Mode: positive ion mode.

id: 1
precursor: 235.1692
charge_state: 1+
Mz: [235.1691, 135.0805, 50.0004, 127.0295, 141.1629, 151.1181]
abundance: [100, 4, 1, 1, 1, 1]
assignment: ["C15H23O2+ (precursor)", "C9H11O+", null, null, null, null]
Result: Composition C15H23O2+; not identified further. Eluted at 26.5 min. Energy setting: 23.

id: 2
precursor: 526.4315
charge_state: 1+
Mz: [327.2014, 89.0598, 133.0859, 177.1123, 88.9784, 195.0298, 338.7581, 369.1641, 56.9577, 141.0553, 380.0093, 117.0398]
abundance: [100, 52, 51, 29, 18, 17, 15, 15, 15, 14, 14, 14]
assignment: ["C14H31O8+", null, null, null, null, null, null, null, null, "C7H9O3+", null, null]
Result: Likely formula C27H56O8 ([M+NH4]+, ion C27H60NO8+). Class: Organooxygen compounds. Eluted at 26.7 min. Energy setting: 23.
Structure candidates for C27H56O8 [M+NH4]+, most likely first: CCCCCCCCCCCC(C)OCCOCCOCCOCCOCCOCCOCCO (in silico) (0.07); CCCCCCCCCCCCCOCCOCCOCCOCCOCCOCCOCCO (0.07); other (0.86)

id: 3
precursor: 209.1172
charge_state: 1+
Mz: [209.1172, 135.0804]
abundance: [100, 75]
assignment: ["C12H17O3+ (precursor)", "C9H11O+ loss of C3H6O2"]
Result: Composition C12H17O3+; not identified further. Eluted at 26.8 min. Energy setting: 23.

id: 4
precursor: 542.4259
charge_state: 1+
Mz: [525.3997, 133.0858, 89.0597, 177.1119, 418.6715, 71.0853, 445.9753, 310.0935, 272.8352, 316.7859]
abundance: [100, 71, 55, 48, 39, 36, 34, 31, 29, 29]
assignment: ["C27H57O9+ loss of NH3", "C6H13O3+", "C4H9O2+", "C8H17O4+", null, "C5H11+", null, null, null, null]
Result: Likely formula C27H56O9 ([M+NH4]+, ion C27H60NO9+). Class: Organooxygen compounds. Eluted at 26.8 min. Energy setting: 23.
Structure candidates for C27H56O9 [M+NH4]+, most likely first: CCCCCCCCCCCOCCOCCOCCOCCOCCOCCOCCOCCO (0.29); other (0.71)

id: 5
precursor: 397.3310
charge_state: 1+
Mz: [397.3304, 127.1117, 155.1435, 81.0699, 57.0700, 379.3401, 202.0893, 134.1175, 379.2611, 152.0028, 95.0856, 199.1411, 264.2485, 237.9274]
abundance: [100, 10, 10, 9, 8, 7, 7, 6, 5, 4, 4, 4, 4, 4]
assignment: ["C24H45O4+ (precursor)", "C8H15O+", "C10H19O+", "C6H9+", "C4H9+", null, null, null, null, null, "C7H11+", null, null, null]
Result: Composition C24H45O4+; not identified further. Eluted at 26.9 min. Energy setting: 23.
Structure candidates for C24H44O4 [M+H]+, most likely first: butyl (Z,12R)-12-acetyloxyoctadec-9-enoate, CCCCCCC(CC=CCCCCCCCC(=O)OCCCC)OC(C)=O (0.09); CCCCC(CC)C(=O)OCC1CCC(COC(=O)C(CC)CCCC)CC1 (0.05); other (0.86)

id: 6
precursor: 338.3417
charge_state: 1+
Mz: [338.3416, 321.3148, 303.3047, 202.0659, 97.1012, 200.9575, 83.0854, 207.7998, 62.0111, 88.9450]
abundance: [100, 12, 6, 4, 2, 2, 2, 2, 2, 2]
assignment: ["C22H44NO+ (precursor)", "C22H41O+ loss of NH3", "C22H39+ loss of H2O + NH3", null, "C7H13+", null, "C6H11+", null, null, null]
Result: Composition C22H44NO+; not identified further. Eluted at 27.0 min. Energy setting: 23.

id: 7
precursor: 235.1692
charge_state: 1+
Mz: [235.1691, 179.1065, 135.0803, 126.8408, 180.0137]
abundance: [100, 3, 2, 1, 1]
assignment: ["C15H23O2+ (precursor)", "C11H15O2+ loss of C4H8", "C9H11O+", null, null]
Result: Composition C15H23O2+; not identified further. Eluted at 27.0 min. Energy setting: 23.

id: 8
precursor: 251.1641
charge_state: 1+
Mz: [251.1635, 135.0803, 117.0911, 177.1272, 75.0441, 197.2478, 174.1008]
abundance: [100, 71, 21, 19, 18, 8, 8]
assignment: ["C15H23O3+ (precursor)", "C9H11O+", "C6H13O2+", "C12H17O+ loss of C3H6O2", "C3H7O2+", null, null]
Result: Composition C15H23O3+; not identified further. Eluted at 27.2 min. Energy setting: 23.

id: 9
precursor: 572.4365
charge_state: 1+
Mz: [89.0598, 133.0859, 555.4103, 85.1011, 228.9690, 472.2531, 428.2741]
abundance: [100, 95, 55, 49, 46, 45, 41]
assignment: ["C4H9O2+", "C6H13O3+", "C28H59O10+ loss of NH3", "C6H13+", null, null, null]
Result: Likely formula C28H58O10 ([M+NH4]+, ion C28H62NO10+). Eluted at 27.2 min. Energy setting: 23.
Structure candidates for C28H58O10 [M+NH4]+, most likely first: CCCCCCCCCCOCCOCCOCCOCCOCCOCCOCCOCCOCCO (0.28); CC(C)CCCCCCCOCCOCCOCCOCCOCCOCCOCCOCCOCCO (0.05); other (0.67)

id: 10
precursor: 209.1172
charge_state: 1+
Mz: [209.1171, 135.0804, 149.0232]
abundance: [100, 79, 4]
assignment: ["C12H17O3+ (precursor)", "C9H11O+ loss of C3H6O2", null]
Result: Composition C12H17O3+; not identified further. Eluted at 27.3 min. Energy setting: 23.

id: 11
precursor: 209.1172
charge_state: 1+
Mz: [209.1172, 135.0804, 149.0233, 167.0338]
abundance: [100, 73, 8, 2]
assignment: ["C12H17O3+ (precursor)", "C9H11O+ loss of C3H6O2", null, null]
Result: Composition C12H17O3+; not identified further. Eluted at 27.5 min. Energy setting: 23.
Structure candidates for C12H16O3 [M+H]+, most likely first: ethyl 2-(4-methoxyphenyl)propanoate, CCOC(=O)C(C)c1ccc(OC)cc1 (0.14); other (0.86)

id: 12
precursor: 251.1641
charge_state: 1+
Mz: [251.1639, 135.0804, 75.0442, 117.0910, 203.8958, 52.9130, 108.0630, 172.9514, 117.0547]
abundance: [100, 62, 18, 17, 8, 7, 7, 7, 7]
assignment: ["C15H23O3+ (precursor)", "C9H11O+", "C3H7O2+", "C6H13O2+", null, null, null, null, "C5H9O3+"]
Result: Composition C15H23O3+; not identified further. Eluted at 27.7 min. Energy setting: 23.

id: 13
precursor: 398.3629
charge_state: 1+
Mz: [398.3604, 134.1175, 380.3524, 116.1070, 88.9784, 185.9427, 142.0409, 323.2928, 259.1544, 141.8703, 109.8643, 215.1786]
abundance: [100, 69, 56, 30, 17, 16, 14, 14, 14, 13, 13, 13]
assignment: ["C24H48NO3+ (precursor)", "C6H16NO2+", "C24H46NO2+ loss of H2O", "C6H14NO+", null, null, null, null, null, null, null, "C16H23+"]
Result: Likely formula C24H47NO3 ([M+H]+, ion C24H48NO3+). Class: Fatty Acyls. Eluted at 27.8 min. Energy setting: 23.

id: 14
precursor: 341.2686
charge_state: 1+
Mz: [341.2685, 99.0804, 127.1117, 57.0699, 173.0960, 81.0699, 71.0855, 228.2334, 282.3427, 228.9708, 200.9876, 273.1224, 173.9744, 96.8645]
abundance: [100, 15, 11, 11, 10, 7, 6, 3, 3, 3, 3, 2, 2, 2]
assignment: ["C20H37O4+ (precursor)", "C6H11O+", "C8H15O+", "C4H9+", "C12H13O+", "C6H9+", "C5H11+", null, null, null, null, null, null, null]
Result: Composition C20H37O4+; not identified further. Eluted at 27.9 min. Energy setting: 23.

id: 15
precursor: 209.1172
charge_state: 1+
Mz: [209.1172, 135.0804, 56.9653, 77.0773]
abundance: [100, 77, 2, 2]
assignment: ["C12H17O3+ (precursor)", "C9H11O+ loss of C3H6O2", null, null]
Result: Composition C12H17O3+; not identified further. Eluted at 28.0 min. Energy setting: 23.

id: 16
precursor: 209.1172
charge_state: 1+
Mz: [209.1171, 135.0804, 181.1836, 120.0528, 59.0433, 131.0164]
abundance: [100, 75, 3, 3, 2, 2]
assignment: ["C12H17O3+ (precursor)", "C9H11O+ loss of C3H6O2", null, null, null, null]
Result: Composition C12H17O3+; not identified further. Eluted at 28.2 min. Energy setting: 23.

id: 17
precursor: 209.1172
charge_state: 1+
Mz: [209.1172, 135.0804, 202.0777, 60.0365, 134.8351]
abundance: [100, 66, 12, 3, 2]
assignment: ["C12H17O3+ (precursor)", "C9H11O+ loss of C3H6O2", null, null, null]
Result: Composition C12H17O3+; not identified further. Eluted at 28.4 min. Energy setting: 23.

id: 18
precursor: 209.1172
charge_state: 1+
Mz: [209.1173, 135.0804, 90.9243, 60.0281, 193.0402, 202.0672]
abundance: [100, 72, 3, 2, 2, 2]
assignment: ["C12H17O3+ (precursor)", "C9H11O+ loss of C3H6O2", null, null, null, null]
Result: Composition C12H17O3+; not identified further. Eluted at 28.6 min. Energy setting: 23.
Structure candidates for C12H16O3 [M+H]+, most likely first: ethyl 2-(4-methoxyphenyl)propanoate, CCOC(=O)C(C)c1ccc(OC)cc1 (0.12); other (0.88)

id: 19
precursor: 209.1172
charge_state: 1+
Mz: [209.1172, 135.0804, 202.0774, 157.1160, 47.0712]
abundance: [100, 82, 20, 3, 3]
assignment: ["C12H17O3+ (precursor)", "C9H11O+ loss of C3H6O2", null, null, null]
Result: Composition C12H17O3+; not identified further. Eluted at 28.9 min. Energy setting: 23.

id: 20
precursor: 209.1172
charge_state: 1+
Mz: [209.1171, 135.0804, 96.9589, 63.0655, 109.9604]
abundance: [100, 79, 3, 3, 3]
assignment: ["C12H17O3+ (precursor)", "C9H11O+ loss of C3H6O2", null, null, null]
Result: Composition C12H17O3+; not identified further. Eluted at 29.3 min. Energy setting: 23.
Structure candidates for C12H16O3 [M+H]+, most likely first: ethyl 2-(4-methoxyphenyl)propanoate, CCOC(=O)C(C)c1ccc(OC)cc1 (0.14); other (0.86)

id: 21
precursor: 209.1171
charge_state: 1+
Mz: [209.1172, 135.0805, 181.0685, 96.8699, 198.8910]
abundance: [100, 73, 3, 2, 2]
assignment: ["C12H17O3+ (precursor)", "C9H11O+ loss of C3H6O2", null, null, null]
Result: Composition C12H17O3+; not identified further. Eluted at 29.4 min. Energy setting: 23.

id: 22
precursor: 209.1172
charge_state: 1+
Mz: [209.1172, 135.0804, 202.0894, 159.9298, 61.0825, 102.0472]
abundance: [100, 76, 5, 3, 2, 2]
assignment: ["C12H17O3+ (precursor)", "C9H11O+ loss of C3H6O2", null, null, null, null]
Result: Composition C12H17O3+; not identified further. Eluted at 29.8 min. Energy setting: 23.

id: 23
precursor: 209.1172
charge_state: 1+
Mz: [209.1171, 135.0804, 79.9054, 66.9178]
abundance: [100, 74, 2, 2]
assignment: ["C12H17O3+ (precursor)", "C9H11O+ loss of C3H6O2", null, null]
Result: Composition C12H17O3+; not identified further. Eluted at 30.0 min. Energy setting: 23.

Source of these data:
Organism: Homo sapiens
Mass spectrometer: Thermo Orbitrap Exploris 240
Study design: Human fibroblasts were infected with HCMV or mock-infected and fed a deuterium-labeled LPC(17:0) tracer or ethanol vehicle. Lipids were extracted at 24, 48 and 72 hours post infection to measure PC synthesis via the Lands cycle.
Strain: HFF-hTERT fibroblasts
Treatment: HCMV infection (TB40/E-GFP)
Time: 24 hours post infection
Material: cultured fibroblast cells
Run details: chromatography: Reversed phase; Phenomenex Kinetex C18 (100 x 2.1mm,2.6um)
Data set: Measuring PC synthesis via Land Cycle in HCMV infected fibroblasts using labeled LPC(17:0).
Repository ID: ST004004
